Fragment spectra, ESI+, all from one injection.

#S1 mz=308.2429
• 157.123 / 100 C9H17O2+
• 291.217 / 44 C15H31O5+
• 99.081 / 39 C6H11O+
• 115.076 / 37 C6H11O2+
• 81.070 / 15 C6H9+
• 117.091 / 14 C6H13O2+
• 101.096 / 9 C6H13O+
• 97.065 / 8 C6H9O+
• 175.133 / 6 C9H19O3+
Result: C15H34NO5+; most likely C15H30O5 as [M+NH4]+. No structure assigned. Estimated probability 0.91. It comes off at 7.4 min.

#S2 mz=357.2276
• 91.054 / 100 C7H7+
• 357.226 / 24 C19H33O6+ (precursor)
• 87.044 / 17 C4H7O2+
• 115.076 / 8 C6H11O2+
• 131.070 / 6 C6H11O3+
• 279.120 / 5
Result: Ion formula C19H33O6+; adduct and structure open. This ion alone may not settle the call. Estimated probability 0.93. It comes off at 7.6 min.

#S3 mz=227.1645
• 109.101 / 100 C8H13+
• 123.081 / 32 C8H11O+
• 121.101 / 30 C9H13+
• 149.133 / 20 C11H17+
• 169.086 / 19 C9H13O3+
• 107.086 / 19 C8H11+
• 109.065 / 19 C7H9O+
• 149.096 / 18 C10H13O+
• 127.112 / 16 C8H15O+
• 83.049 / 15 C5H7O+
Result: C13H23O3+; most likely C13H22O3 as [M+H]+. No structure assigned. Estimated probability 0.89. It comes off at 6.7 min.

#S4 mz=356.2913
• 198.149 / 100 C11H20NO2+
• 356.292 / 73 C19H38N3O3+ (precursor)
• 142.123 / 72 C8H16NO+
• 170.154 / 51 C10H20NO+
• 269.186 / 49 C14H25N2O3+
• 100.112 / 28 C6H14N+
• 159.150 / 22 C8H19N2O+
• 210.150 / 19 C12H20NO2+
• 338.279 / 14
• 321.171 / 11
Result: C19H38N3O3+; most likely C19H37N3O3 as [M+H]+. No structure assigned. Estimated probability 0.85. It comes off at 6.1 min.

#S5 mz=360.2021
• 91.054 / 100 C7H7+
• 87.044 / 18 C4H7O2+
• 103.039 / 11 C4H7O3+
• 131.070 / 11 C6H11O3+
• 133.086 / 9 C6H13O3+
• 343.176 / 8 C17H27O7+
• 149.060 / 6 C9H9O2+
• 89.060 / 5 C4H9O2+
• 103.075 / 5 C5H11O2+
• 107.070 / 4 C4H11O3+
Result: C17H30NO7+; most likely C17H26O7 as [M+NH4]+. No structure assigned. Estimated probability 0.99. It comes off at 6.6 min.
Structure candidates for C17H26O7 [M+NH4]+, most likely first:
O=C(COCCOCCOCCOCCO)OCc1ccccc1 (11%)
O=C(O)COCCOCCOCCOCCOCc1ccccc1 (8%)
something else (81%)

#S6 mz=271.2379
• 198.149 / 100 C11H20NO2+
• 184.134 / 94 C10H18NO2+
• 156.139 / 56 C9H18NO+
• 170.154 / 54 C10H20NO+
• 271.238 / 38 C15H31N2O2+ (precursor)
• 119.086 / 20 C9H11+
• 215.107 / 19
• 133.101 / 17 C10H13+
• 115.075 / 17 C6H11O2+
• 121.101 / 15 C9H13+
Result: C15H31N2O2+; most likely C15H30N2O2 as [M+H]+. No structure assigned. Estimated probability 0.94. It comes off at 7.3 min.

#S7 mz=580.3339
• 91.054 / 100 C7H7+
• 87.044 / 93 C4H7O2+
• 89.060 / 50 C4H9O2+
• 133.086 / 41 C6H13O3+
• 103.039 / 30 C4H7O3+
• 149.060 / 22 C9H9O2+
• 131.071 / 20 C6H11O3+
• 175.097 / 7 C8H15O4+
• 140.068 / 6
• 177.112 / 6 C8H17O4+
Result: C27H50NO12+; most likely C27H46O12 as [M+NH4]+. No structure assigned. Estimated probability 0.98. It comes off at 7.2 min.
Structure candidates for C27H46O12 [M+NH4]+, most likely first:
O=C(O)COCCOCCOCCOCCOCCOCCOCCOCCOCCOCc1ccccc1 (48%)
O=C(COCCOCCOCCOCCOCCOCCOCCOCCOCCO)OCc1ccccc1 (in silico) (5%)
something else (47%)

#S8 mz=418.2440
• 91.054 / 100 C7H7+
• 87.044 / 15 C4H7O2+
• 89.060 / 12 C4H9O2+
• 175.097 / 6 C8H15O4+
• 131.071 / 6 C6H11O3+
• 133.086 / 4 C6H13O3+
• 107.070 / 4 C4H11O3+
Result: C20H36NO8+; most likely C20H32O8 as [M+NH4]+. No structure assigned. Estimated probability 0.98. It comes off at 7.2 min.
Structure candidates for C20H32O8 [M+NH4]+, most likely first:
O=C(O)CCOCCOCCOCCOCCOCCOCc1ccccc1 (23%)
O=C(CCOCCOCCOCCOCCOCCO)OCc1ccccc1 (13%)
something else (64%)

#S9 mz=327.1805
• 263.164 / 100 C16H23O3+
• 309.170 / 41 C17H25O5+
• 291.159 / 32 C17H23O4+
• 97.064 / 28
• 327.182 / 26 C17H27O6+ (precursor)
• 207.102 / 11 C12H15O3+
• 253.107 / 10 C13H17O5+
• 235.097 / 9
• 193.086 / 8 C11H13O3+
• 167.107 / 5 C10H15O2+
Result: Ion formula C17H27O6+; adduct and structure open. Estimated probability 0.99. It comes off at 7.5 min.

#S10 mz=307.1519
• 307.152 / 100 C15H24NaO5+ (precursor)
• 289.142 / 7 C15H22NaO4+
• 261.064 / 7
• 219.136 / 5 C12H20NaO2+
• 243.138 / 4
• 261.147 / 4 C14H22NaO3+
• 201.127 / 4 C14H17O+
• 159.118 / 4 C12H15+
• 229.123 / 4 C15H17O2+
• 249.111 / 3 C12H18NaO4+
Result: C15H24NaO5+; most likely C15H24O5 as [M+Na]+. No structure assigned. Estimated probability 1.00. It comes off at 6.5 min.
Structure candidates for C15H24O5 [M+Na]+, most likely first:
Dihydroartemisinin, CC1CCC2C(C)C(O)OC3OC4(C)CCC1C32OO4 (16%)
CCC1C(O)OC2OC3CCC4C(C)CCC1C24OO3 (8%)
CC1CCC2C(C)C(O)OC3OC4(C)OC32C1CC4O (4%)
COC1OC2OC3(C)CC4C(C)CCC(C1C)C24OO3 (4%)
CC1C(O)OC2OC3(C)CCC4(C)CCCC1C24OO3 (4%)
something else (64%)

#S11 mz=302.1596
• 191.107 / 100 C12H15O2+
• 165.091 / 54 C10H13O2+
• 271.118 / 43 C13H19O6+
• 285.133 / 40 C14H21O6+
• 253.107 / 36 C13H17O5+
• 235.097 / 30 C13H15O4+
• 139.076 / 25 C8H11O2+
• 211.097 / 25 C11H15O4+
• 267.157 / 18
• 189.091 / 17 C12H13O2+
Result: Ion formula C14H24NO6+; adduct and structure open. Estimated probability 1.00. It comes off at 7.0 min.

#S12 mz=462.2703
• 91.054 / 100 C7H7+
• 87.044 / 30 C4H7O2+
• 89.060 / 17 C4H9O2+
• 133.086 / 16 C6H13O3+
• 131.070 / 10 C6H11O3+
• 175.097 / 5 C8H15O4+
• 117.055 / 4 C5H9O3+
Result: C22H40NO9+; most likely C22H36O9 as [M+NH4]+. No structure assigned. Estimated probability 0.96. It comes off at 7.3 min.
Structure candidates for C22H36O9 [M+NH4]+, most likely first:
O=C(CCOCCOCCOCCOCCOCCOCCO)OCc1ccccc1 (19%)
O=C(O)CCOCCOCCOCCOCCOCCOCCOCc1ccccc1 (18%)
COC(=O)COCCOCCOCCOCCOCCOCCOCc1ccccc1 (15%)
something else (48%)

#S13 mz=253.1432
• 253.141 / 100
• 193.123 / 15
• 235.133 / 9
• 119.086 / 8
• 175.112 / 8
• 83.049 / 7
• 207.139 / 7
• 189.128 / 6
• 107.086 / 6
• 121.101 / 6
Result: No confident match or formula. It comes off at 6.6 min.

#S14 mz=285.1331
• 165.091 / 100 C10H13O2+
• 191.107 / 89 C12H15O2+
• 235.097 / 28 C13H15O4+
• 149.096 / 26 C10H13O+
• 211.097 / 26 C11H15O4+
• 189.091 / 25 C12H13O2+
• 207.102 / 18 C12H15O3+
• 145.101 / 17 C11H13+
• 253.107 / 14 C13H17O5+
• 131.086 / 12 C10H11+
Result: Ion formula C14H21O6+; adduct and structure open. Estimated probability 0.99. It comes off at 6.9 min.

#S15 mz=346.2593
• 158.118 / 100 C8H16NO2+
• 176.128 / 55 C8H18NO3+
• 328.249 / 43 C18H34NO4+
• 140.107 / 32 C8H14NO+
• 310.238 / 11 C18H32NO3+
• 230.139 / 7 C11H20NO4+
• 99.081 / 7 C6H11O+
• 141.091 / 6 C8H13O2+
• 95.086 / 6 C7H11+
• 123.081 / 5 C8H11O+
Result: C18H36NO5+; most likely C18H35NO5 as [M+H]+. No structure assigned. Estimated probability 0.99. It comes off at 6.8 min.

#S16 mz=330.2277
• 149.060 / 100 C9H9O2+
• 91.054 / 88 C7H7+
• 115.076 / 11 C6H11O2+
• 87.044 / 10 C4H7O2+
• 289.142 / 9
• 298.201 / 9 C16H28NO4+
• 295.154 / 9
• 105.034 / 7 C7H5O+
• 123.081 / 7 C8H11O+
• 253.144 / 5 C14H21O4+
Result: Ion formula C17H32NO5+; adduct and structure open. Estimated probability 1.00. It comes off at 7.5 min.

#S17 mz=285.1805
• 226.144 / 100 C12H20NO3+
• 181.123 / 41 C11H17O2+
• 208.133 / 13 C12H18NO2+
• 95.086 / 12 C7H11+
• 121.101 / 8 C9H13+
• 163.112 / 7 C11H15O+
• 123.080 / 7 C8H11O+
• 137.096 / 7 C9H13O+
• 97.065 / 7 C6H9O+
• 109.101 / 7 C8H13+
Result: Formula C14H24N2O4 ([M+H]+), rings plus double bonds: 4. No structure assigned. It comes off at 7.3 min.

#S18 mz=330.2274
• 91.054 / 100 C7H7+
• 285.170 / 72 C15H25O5+
• 169.086 / 47 C9H13O3+
• 87.044 / 35 C4H7O2+
• 107.070 / 29 C4H11O3+
• 175.097 / 23 C8H15O4+
• 89.060 / 14
• 313.164 / 10
• 109.065 / 8 C7H9O+
• 267.159 / 7 C15H23O4+
Result: Ion formula C17H32NO5+; adduct and structure open. Estimated probability 0.96. It comes off at 6.2 min.

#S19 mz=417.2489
• 91.054 / 100 C7H7+
• 87.044 / 62 C4H7O2+
• 89.060 / 28 C4H9O2+
• 133.086 / 16 C6H13O3+
• 131.070 / 11 C6H11O3+
• 175.097 / 6 C8H15O4+
Result: Ion formula C21H37O8+; adduct and structure open. This ion alone may not settle the call. Estimated probability 0.95. It comes off at 6.7 min.

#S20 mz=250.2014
• 157.123 / 100 C9H17O2+
• 233.175 / 51 C12H25O4+
• 99.081 / 46 C6H11O+
• 115.076 / 42 C6H11O2+
• 81.070 / 16 C6H9+
• 117.091 / 16 C6H13O2+
• 101.096 / 8 C6H13O+
• 97.065 / 8 C6H9O+
Result: C12H28NO4+; most likely C12H24O4 as [M+NH4]+. No structure assigned. Estimated probability 0.97. It comes off at 6.3 min.

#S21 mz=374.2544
• 91.054 / 100 C7H7+
• 87.044 / 19 C4H7O2+
• 115.076 / 11 C6H11O2+
• 131.071 / 10 C6H11O3+
• 89.060 / 5 C4H9O2+
• 241.143 / 5 C13H21O4+
• 133.086 / 4 C6H13O3+
• 357.228 / 4 C19H33O6+
Result: Ion formula C19H36NO6+; adduct and structure open. Likely class: Benzene and substituted derivatives. Estimated probability 0.97. It comes off at 7.5 min.

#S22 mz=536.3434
• 91.054 / 100 C7H7+
• 87.044 / 68 C4H7O2+
• 89.060 / 51 C4H9O2+
• 133.086 / 38 C6H13O3+
• 131.070 / 15 C6H11O3+
• 177.112 / 12 C8H17O4+
• 101.060 / 11 C5H9O2+
• 175.097 / 11 C8H15O4+
• 461.272 / 6
• 184.074 / 6
Result: C26H50NO10+; most likely C26H46O10 as [M+NH4]+. No structure assigned. Likely class: Benzene and substituted derivatives. Estimated probability 0.95. It comes off at 7.3 min.
Structure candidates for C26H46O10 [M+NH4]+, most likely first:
OCCOCCOCCOCCOCCOCCOCCOCCOCCCOCc1ccccc1 (21%)
OCCOCCOCCOCCOCCOCCOCCOCCOCCOCCc1ccccc1 (5%)
COCCOCCOCCOCCOCCOCCOCCOCCOCCOCc1ccccc1 (3%)
something else (71%)

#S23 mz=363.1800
• 363.180 / 100 C20H27O6+ (precursor)
• 345.169 / 14 C20H25O5+
• 275.164 / 8 C17H23O3+
• 299.164 / 7 C19H23O3+
• 161.096 / 6 C11H13O+
• 281.153 / 5 C19H21O2+
• 327.159 / 5 C20H23O4+
• 163.112 / 5 C11H15O+
• 317.173 / 5
• 285.148 / 5 C18H21O3+
Result: C20H27O6+; most likely C20H26O6 as [M+H]+. No structure assigned. Estimated probability 0.84. It comes off at 6.4 min.

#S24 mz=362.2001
• 298.201 / 100 C16H28NO4+
• 362.198 / 18 C17H32NO5S+ (precursor)
• 110.060 / 14 C6H8NO+
• 280.191 / 13 C16H26NO3+
• 192.069 / 9 C7H14NO3S+
• 118.050 / 8 C4H8NO3+
• 344.190 / 6 C17H30NO4S+
• 100.039 / 6 C4H6NO2+
• 128.071 / 4 C6H10NO2+
Result: C17H32NO5S+; most likely C17H31NO5S as [M+H]+. No structure assigned. This ion alone may not settle the call. Estimated probability 0.81. It comes off at 6.2 min.

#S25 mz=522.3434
• 522.344 / 100 C29H48NO7+ (precursor)
• 110.097 / 42 C7H12N+
• 504.333 / 17 C29H46NO6+
• 434.327 / 14 C26H44NO4+
• 416.317 / 6 C26H42NO3+
• 486.321 / 5 C29H44NO5+
• 93.070 / 3 C7H9+
• 91.054 / 3 C7H7+
• 109.065 / 2 C7H9O+
• 87.044 / 2 C4H7O2+
Result: Ion formula C29H48NO7+; adduct and structure open. Estimated probability 0.99. It comes off at 7.0 min.

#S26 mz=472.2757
• 131.070 / 100 C6H11O3+
• 117.055 / 26 C5H9O3+
• 103.075 / 17 C5H11O2+
• 89.060 / 13 C4H9O2+
• 117.091 / 10 C6H13O2+
• 472.277 / 7 C20H42NO11+ (precursor)
• 161.117 / 6 C8H17O3+
• 147.101 / 5 C7H15O3+
Result: C20H42NO11+; most likely C20H38O11 as [M+NH4]+. No structure assigned. Estimated probability 0.94. It comes off at 6.5 min.
Structure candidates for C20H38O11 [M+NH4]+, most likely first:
CCOC(=O)CCOCCOCCOCCOCCOCCOCCOCC(=O)OC (17%)
COC(=O)CCOCCOCCOCCOCCOCCOCCOCCC(=O)OC (16%)
CCOC(=O)COCCOCCOCCOCCOCCOCCOCC(=O)OCC (9%)
something else (58%)

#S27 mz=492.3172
• 91.054 / 100 C7H7+
• 87.044 / 54 C4H7O2+
• 89.060 / 40 C4H9O2+
• 133.086 / 27 C6H13O3+
• 131.070 / 13 C6H11O3+
• 175.097 / 12 C8H15O4+
• 101.060 / 9 C5H9O2+
• 417.249 / 8 C21H37O8+
• 177.113 / 7 C8H17O4+
• 117.091 / 4 C6H13O2+
Result: C24H46NO9+; most likely C24H42O9 as [M+NH4]+. No structure assigned. Estimated probability 0.91. It comes off at 7.2 min.

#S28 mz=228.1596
• 193.122 / 100 C12H17O2+
• 135.080 / 98 C9H11O+
• 113.060 / 75 C6H9O2+
• 151.112 / 60 C10H15O+
• 211.133 / 52 C12H19O3+
• 109.065 / 48 C7H9O+
• 147.117 / 33 C11H15+
• 175.112 / 30 C12H15O+
• 85.065 / 18 C5H9O+
• 165.128 / 13 C11H17O+
Result: Ion formula C12H22NO3+; adduct and structure open. Estimated probability 1.00. It comes off at 6.4 min.

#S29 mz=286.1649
• 91.054 / 100 C7H7+
• 117.055 / 26 C5H9O3+
• 87.044 / 14 C4H7O2+
• 211.133 / 5 C12H19O3+
Result: Ion formula C14H24NO5+; adduct and structure open. Estimated probability 1.00. It comes off at 7.6 min.

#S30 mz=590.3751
• 87.044 / 100 C4H7O2+
• 117.055 / 81 C5H9O3+
• 89.060 / 54 C4H9O2+
• 145.086 / 43 C7H13O3+
• 133.086 / 42 C6H13O3+
• 131.070 / 19 C6H11O3+
• 103.076 / 14 C5H11O2+
• 177.112 / 13 C8H17O4+
• 117.091 / 13 C6H13O2+
• 147.102 / 11 C7H15O3+
Result: C26H56NO13+; most likely C26H52O13 as [M+NH4]+. No structure assigned. Estimated probability 0.99. It comes off at 6.2 min.
Structure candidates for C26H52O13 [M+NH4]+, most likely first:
COC(=O)COCCOCCOCCOCCOCCOCCOCCOCCOCCOCCOC(C)C (8%)
CCOCCOCCOCCOCCOCCOCCOCCOCCOCCOCCOCCC(=O)OC (3%)
something else (89%)

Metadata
Organism or sample type: Pseudo-nitzschia multiseries
MS platform: Q-Exactive
Preparation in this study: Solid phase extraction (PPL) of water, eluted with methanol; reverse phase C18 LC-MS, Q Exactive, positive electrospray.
Extract: filtered (DOM)
Material: culture dissolved organic matter
Project: Pseudonitzschia Metabolomes
